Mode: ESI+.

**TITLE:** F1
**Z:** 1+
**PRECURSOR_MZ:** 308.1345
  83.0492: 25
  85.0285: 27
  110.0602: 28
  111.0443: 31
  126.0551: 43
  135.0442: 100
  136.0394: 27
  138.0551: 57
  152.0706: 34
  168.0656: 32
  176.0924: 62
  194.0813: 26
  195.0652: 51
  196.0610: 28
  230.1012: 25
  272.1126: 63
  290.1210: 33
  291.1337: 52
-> Ion C12H22NO8+, likely [M+H]+ of C12H21NO8; structure open. Likely class: Organooxygen compounds. RT 57 s.
Peaks:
272.1126 = C12H18NO6+ loss of 2 H2O
196.0610 = C9H10NO4+
195.0652 = C10H11O4+
194.0813 = C10H12NO3+
176.0924 = C7H14NO4+
168.0656 = C8H10NO3+
152.0706 = C8H10NO2+
138.0551 = C7H8NO2+
136.0394 = C7H6NO2+
135.0442 = C8H7O2+
126.0551 = C6H8NO2+
111.0443 = C6H7O2+
110.0602 = C6H8NO+
85.0285 = C4H5O2+
83.0492 = C5H7O+

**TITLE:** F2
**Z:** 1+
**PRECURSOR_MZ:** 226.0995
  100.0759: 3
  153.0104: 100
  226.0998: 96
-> Composition C12H17ClNO+; not identified further. Likely class: Benzene and substituted derivatives. RT 494 s.
Peaks:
226.0998 = precursor
153.0104 = C8H6ClO+ loss of C4H11N

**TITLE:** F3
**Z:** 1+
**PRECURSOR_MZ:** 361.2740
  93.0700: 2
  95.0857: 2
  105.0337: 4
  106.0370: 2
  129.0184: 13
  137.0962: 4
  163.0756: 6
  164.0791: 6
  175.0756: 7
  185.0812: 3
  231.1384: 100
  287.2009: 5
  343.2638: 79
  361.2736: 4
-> Composition C23H37O3+; not identified further. RT 634 s.
Peaks:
361.2736 = precursor
343.2638 = C23H35O2+ loss of H2O
287.2009 = C19H27O2+ loss of C4H10O
231.1384 = C15H19O2+
175.0756 = C11H11O2+
163.0756 = C10H11O2+

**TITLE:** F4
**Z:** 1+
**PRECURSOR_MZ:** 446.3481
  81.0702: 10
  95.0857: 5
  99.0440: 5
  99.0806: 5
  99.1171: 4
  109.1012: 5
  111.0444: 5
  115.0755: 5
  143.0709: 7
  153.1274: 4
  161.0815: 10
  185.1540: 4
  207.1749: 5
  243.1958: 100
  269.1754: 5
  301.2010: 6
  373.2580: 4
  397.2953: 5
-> Ion C24H48NO6+, likely [M+NH4]+ of C24H44O6; structure open. RT 684 s.
Peaks:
397.2953 = C23H41O5+ loss of CH7NO
301.2010 = C16H29O5+
243.1958 = C14H27O3+
207.1749 = C14H23O+
185.1540 = C11H21O2+
161.0815 = C7H13O4+
153.1274 = C10H17O+
143.0709 = C7H11O3+
115.0755 = C6H11O2+
111.0444 = C6H7O2+
109.1012 = C8H13+
99.0806 = C6H11O+
99.0440 = C5H7O2+
95.0857 = C7H11+
81.0702 = C6H9+

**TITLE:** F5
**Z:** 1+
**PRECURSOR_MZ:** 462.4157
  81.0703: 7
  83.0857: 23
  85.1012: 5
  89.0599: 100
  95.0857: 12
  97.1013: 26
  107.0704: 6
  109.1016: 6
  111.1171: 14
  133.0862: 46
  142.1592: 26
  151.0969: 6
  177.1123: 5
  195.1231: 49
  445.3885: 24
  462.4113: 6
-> Composition C26H56NO5+; not identified further. Likely class: Organooxygen compounds. RT 725 s.
Peaks:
462.4113 = precursor
445.3885 = C26H53O5+ loss of NH3
195.1231 = C8H19O5+
151.0969 = C6H15O4+
111.1171 = C8H15+
109.1016 = C8H13+
107.0704 = C4H11O3+
97.1013 = C7H13+
95.0857 = C7H11+
85.1012 = C6H13+
83.0857 = C6H11+
81.0703 = C6H9+

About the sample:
Source given for the study: environmental samples
MS platform: Q Exactive
Study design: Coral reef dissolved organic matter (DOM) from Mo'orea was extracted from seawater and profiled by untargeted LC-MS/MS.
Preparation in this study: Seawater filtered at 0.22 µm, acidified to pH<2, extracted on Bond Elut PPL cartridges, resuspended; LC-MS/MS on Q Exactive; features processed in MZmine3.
Method: Q Exactive LC-MS/MS, PPL extract
Setting: coral reef, Mo'orea
Material: seawater DOM (PPL extract)
Project: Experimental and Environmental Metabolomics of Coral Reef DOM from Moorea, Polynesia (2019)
